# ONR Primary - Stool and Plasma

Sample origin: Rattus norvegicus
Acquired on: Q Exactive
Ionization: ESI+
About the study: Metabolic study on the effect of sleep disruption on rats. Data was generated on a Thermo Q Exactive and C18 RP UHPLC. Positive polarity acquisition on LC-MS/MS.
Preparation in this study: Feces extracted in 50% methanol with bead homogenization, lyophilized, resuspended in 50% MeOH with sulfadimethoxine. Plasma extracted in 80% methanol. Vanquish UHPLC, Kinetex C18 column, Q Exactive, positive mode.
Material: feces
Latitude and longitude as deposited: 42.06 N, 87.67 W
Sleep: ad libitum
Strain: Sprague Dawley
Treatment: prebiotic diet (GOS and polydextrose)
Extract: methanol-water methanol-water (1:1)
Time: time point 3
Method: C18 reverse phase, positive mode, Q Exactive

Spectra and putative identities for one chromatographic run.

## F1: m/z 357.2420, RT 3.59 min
339.232 100 C23H31O2+ (loss of H2O)
357.241 93 precursor
321.222 24 C23H29O+ (loss of 2 H2O)
159.117 21 C12H15+
83.086 15 C6H11+
109.102 14 C8H13+
95.086 13 C7H11+
107.086 13 C8H11+
213.127 13 C15H17O+
211.148 13 C16H19+
Result: Composition C23H33O3+; not identified further. Class: Steroids and steroid derivatives. (p = 1.00).
Possible structures (probability): CC(CC(=O)O)C1CCC2C3C(=O)CC4CC(O)CCC4(C)C3CC(O)C12C as [M+H-2H2O]+ 22%; Digitoxigenin, CC12CCC(O)CC1CCC1C2CCC2(C)C(C3=CC(=O)OC3)CCC12O as [M+H-H2O]+ 8%; CC(CCC(=O)O)C1CCC2C3C(O)CC4CC(O)CCC4(C)C3CC3OC312 as [M+H-2H2O]+ 6%; other 64%

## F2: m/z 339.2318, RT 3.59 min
339.232 100 precursor
257.154 24 C17H21O2+ (loss of C6H10)
321.221 19 C23H29O+ (loss of H2O)
279.210 13 C21H27+ (loss of C2H4O2)
171.117 12 C13H15+
231.138 12 C15H19O2+
283.168 11
239.142 10
169.101 10 C13H13+
83.086 9 C6H11+
Result: Level 4: C23H31O2+. May be an in-source fragment of F1.

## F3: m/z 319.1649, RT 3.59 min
166.086 100 C9H12NO2+
148.076 99 C9H10NO+
194.081 55 C10H12NO3+
273.159 30 C16H21N2O2+ (loss of CH2O2)
301.153 15
124.076 10 C7H10NO+
150.091 8 C9H12NO+
231.149 6 C14H19N2O+ (loss of C3H4O3)
201.094 5
167.090 5
Result: C17H23N2O4+; most likely C17H22N2O4 as [M+H]+. No structure assigned. (p = 0.94)

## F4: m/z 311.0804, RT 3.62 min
311.080 100 precursor
156.077 85 C6H10N3O2+
156.011 64 C6H6NO2S+
108.045 33 C6H6NO+
92.050 17 C6H6N+
245.103 16 C12H13N4O2+ (loss of H2O2S)
218.023 12 C6H8N3O4S+ (loss of C6H7N)
236.033 5
155.069 5
110.060 3 C6H8NO+
Result: Putatively Sulfadimethoxine (C12H14N4O4S, [M+H]+): c1cc(S(=O)(=O)Nc2cc(OC)nc(OC)n2)ccc1N Alternative with the same formula: Sulfadoxine (COc1ncnc(NS(=O)(=O)c2ccc(N)cc2)c1OC). (Benzenoids > Benzene and substituted derivatives)

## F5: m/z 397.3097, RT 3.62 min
397.310 100 precursor
109.101 43 C8H13+
379.300 41 C27H39O+ (loss of H2O)
145.101 23 C11H13+
81.070 19 C6H9+
107.086 19 C8H11+
147.117 18 C11H15+
159.117 18 C12H15+
95.086 15 C7H11+
67.055 14 C5H7+
Result: Composition C27H41O2+; not identified further. Class: Steroids and steroid derivatives. (p = 1.00)

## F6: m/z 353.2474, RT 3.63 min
353.247 100 precursor
335.237 32 C24H31O+ (loss of H2O)
157.101 21 C12H13+
211.148 14 C16H19+
317.227 12 C24H29+ (loss of 2 H2O)
81.070 12 C6H9+
159.117 11 C12H15+
107.086 10 C8H11+
95.086 10 C7H11+
145.101 10 C11H13+
Result: Composition C24H33O2+; not identified further. Class: Steroids and steroid derivatives. (p = 0.99)

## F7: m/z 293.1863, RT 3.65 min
168.102 100 C9H14NO2+
108.081 34 C7H10N+
150.091 14 C9H12NO+
293.185 6 precursor
126.092 5 C7H12NO+
83.086 5 C6H11+
169.105 5
275.174 4
137.096 3
Result: Composition C16H25N2O3+; not identified further. (p = 0.98)

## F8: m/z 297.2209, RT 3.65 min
297.220 100 precursor
279.211 30 C21H27+ (loss of H2O)
119.086 15 C9H11+
133.101 14 C10H13+
95.086 14 C7H11+
145.101 14 C11H13+
81.071 14 C6H9+
143.086 11 C11H11+
173.133 11 C13H17+
185.132 11 C14H17+
Result: Tentative composition C21H29O+. (p = 0.77)

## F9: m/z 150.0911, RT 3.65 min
150.091 100 precursor
108.081 19 C7H10N+ (loss of C2H2O)
122.019 9
105.070 8 C8H9+ (loss of CH3NO)
93.070 8 C7H9+ (loss of C2H3NO)
81.070 6 C6H9+ (loss of C3H3NO)
107.086 5 C8H11+ (loss of HNCO)
79.055 5 C6H7+ (loss of C3H5NO)
116.966 5
131.085 4
Result: Composition C9H12NO+; not identified further. (p = 1.00)

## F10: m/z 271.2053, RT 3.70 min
271.205 100 precursor
253.195 44 C19H25+ (loss of H2O)
159.117 12 C12H15+
145.102 11 C11H13+
171.117 10 C13H15+
147.117 10 C11H15+
81.070 9 C6H9+
107.086 9 C8H11+
157.101 9 C12H13+
161.096 8 C11H13O+
Result: Composition C19H27O+; not identified further. Class: Steroids and steroid derivatives. (p = 1.00)

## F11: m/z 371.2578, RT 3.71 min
371.258 100 precursor
353.247 77 C24H33O2+ (loss of H2O)
335.236 28 C24H31O+ (loss of 2 H2O)
211.148 14 C16H19+
145.101 14 C11H13+
159.117 13 C12H15+
95.086 13 C7H11+
133.101 13 C10H13+
107.086 12 C8H11+
119.086 12 C9H11+
Result: Composition C24H35O3+; not identified further. Class: Steroids and steroid derivatives. (p = 1.00)

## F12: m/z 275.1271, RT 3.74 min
161.060 100 C10H9O2+
179.070 26 C10H11O3+ (loss of C6H8O)
133.065 15 C9H9O+
206.118 15
135.080 14 C9H11O+
275.130 10 precursor
105.070 10 C8H9+
229.122 9 C15H17O2+ (loss of CH2O2)
81.071 7 C6H9+
173.096 7 C12H13O+
Result: Composition C16H19O4+; not identified further. (p = 0.96)

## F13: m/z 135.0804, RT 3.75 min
135.080 100 precursor
107.086 55 C8H11+ (loss of CO)
93.070 37 C7H9+ (loss of C2H2O)
79.055 28 C6H7+ (loss of C3H4O)
91.055 24 C7H7+ (loss of C2H4O)
107.049 17 C7H7O+ (loss of C2H4)
105.070 12 C8H9+ (loss of CH2O)
126.956 8
106.074 8
Result: Composition C9H11O+; not identified further. (p = 1.00)

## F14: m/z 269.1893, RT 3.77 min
269.190 100 precursor
251.179 30 C19H23+ (loss of H2O)
159.117 14 C12H15+
145.101 13 C11H13+
95.086 11 C7H11+
169.100 11
241.195 11 C18H25+ (loss of CO)
209.132 11 C16H17+ (loss of C3H8O)
195.117 11 C15H15+ (loss of C4H10O)
133.101 10 C10H13+
Result: Composition C19H25O+; not identified further. (p = 1.00)

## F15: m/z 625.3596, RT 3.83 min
344.173 100 C19H24N2O4+•
468.249 95 C26H34N3O5+
593.333 42 C33H45N4O6+ (loss of CH4O)
343.165 40 C19H23N2O4+
301.154 39 C17H21N2O3+
140.068 21
469.255 16
329.149 15 C18H21N2O4+
345.177 11
285.159 10 C17H21N2O2+
Result: C34H49N4O7+; most likely C34H48N4O7 as [M+H]+. No structure assigned. Class: Tetrapyrroles and derivatives. (p = 0.97)

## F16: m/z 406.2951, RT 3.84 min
406.296 100 precursor
388.286 42 C24H38NO3+ (loss of H2O)
387.252 8
369.243 7
145.101 6 C11H13+
107.086 6 C8H11+
389.287 6
95.086 6 C7H11+
353.249 6 C24H33O2+ (loss of 2 H2O + NH3)
81.070 5 C6H9+
Result: Composition C24H40NO4+; not identified further. (p = 0.99)

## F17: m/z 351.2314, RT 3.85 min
351.232 100 precursor
157.101 85 C12H13+
209.132 48 C16H17+
195.117 24 C15H15+
197.132 18 C15H17+
223.148 16 C17H19+
333.220 15
171.117 14 C13H15+
183.117 14 C14H15+
211.148 12 C16H19+
Result: Composition C24H31O2+; not identified further. (p = 0.96)

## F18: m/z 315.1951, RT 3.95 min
315.196 100 precursor
297.185 29 C20H25O2+ (loss of H2O)
269.190 20 C19H25O+ (loss of CH2O2)
147.117 18 C11H15+
175.112 17
241.195 14
105.070 13 C8H9+
251.179 13 C19H23+ (loss of CH2O2 + H2O)
161.132 12 C12H17+
145.101 10 C11H13+
Result: Level 3: related to the [M+H-H2O]+ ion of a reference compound, C=C1CCC2C(C)(C(=O)O)CCCC2(C)C1CCC(=CCO)CO, with -H4 (-4.0313 Da). That gives C20H27O3+. The formula is firmer than the structure.

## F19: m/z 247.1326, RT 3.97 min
229.122 100 C15H17O2+ (loss of H2O)
187.112 72 C13H15O+ (loss of C2H4O2)
247.133 58 precursor
201.127 55 C14H17O+ (loss of CH2O2)
99.044 47 C5H7O2+
159.117 31 C12H15+ (loss of C3H4O3)
185.096 29 C13H13O+ (loss of C2H6O2)
145.065 24 C10H9O+
119.086 19 C9H11+
101.060 19 C5H9O2+
Result: Composition C15H19O3+; not identified further. (p = 1.00)

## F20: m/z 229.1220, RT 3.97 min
229.122 100 precursor
185.096 60 C13H13O+ (loss of C2H4O)
187.112 43 C13H15O+ (loss of C2H2O)
201.127 36 C14H17O+ (loss of CO)
183.117 21 C14H15+ (loss of CH2O2)
211.112 19 C15H15O+ (loss of H2O)
70.066 12
159.081 11 C11H11O+ (loss of C4H6O)
159.117 11 C12H15+ (loss of C3H2O2)
81.071 11 C6H9+
Result: Formula only (level 4): ion C15H17O2+; adduct uncertain. Co-elutes with F19, which gives this ion as a fragment: possibly formed in the source.
